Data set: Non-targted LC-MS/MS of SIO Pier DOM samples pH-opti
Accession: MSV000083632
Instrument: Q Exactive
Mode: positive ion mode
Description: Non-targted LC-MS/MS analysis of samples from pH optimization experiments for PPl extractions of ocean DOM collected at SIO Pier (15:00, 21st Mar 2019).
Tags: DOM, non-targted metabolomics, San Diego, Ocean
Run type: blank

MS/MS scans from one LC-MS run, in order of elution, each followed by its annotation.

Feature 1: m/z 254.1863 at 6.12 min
major (>50%): 208.181 [C12H22N3+], 254.186 [C13H24N3O2+ precursor]
moderate (15-50%): 180.113 [C9H14N3O+], 236.176 [C13H22N3O+]
minor (<15%): 143.997, 198.124 [C9H16N3O2+], 209.165 [C12H21N2O+], 212.164 [C12H22NO2+], 213.112, 236.135
Assignment: Likely formula C13H23N3O2 ([M+H]+, ion C13H24N3O2+).

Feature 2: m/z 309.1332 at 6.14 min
major (>50%): 221.117 [C13H17O3+], 249.112 [C14H17O4+], 267.122 [C14H19O5+], 309.133 [C16H21O6+ precursor]
moderate (15-50%): 99.044 [C5H7O2+], 175.112 [C12H15O+], 189.091 [C12H13O2+], 203.106 [C13H15O2+], 291.158
minor (<15%): 193.049 [C10H9O4+]
Assignment: Likely formula C16H20O6 ([M+H]+, ion C16H21O6+).

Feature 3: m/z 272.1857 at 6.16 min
major (>50%): 219.138 [C14H19O2+], 237.148 [C14H21O3+]
moderate (15-50%): 133.101 [C10H13+], 159.117 [C12H15+], 161.096 [C11H13O+], 173.132 [C13H17+], 177.127 [C12H17O+], 179.107 [C11H15O2+], 191.143 [C13H19O+], 255.159 [C14H23O4+]
Assignment: Likely formula C14H22O4 ([M+NH4]+, ion C14H26NO4+).
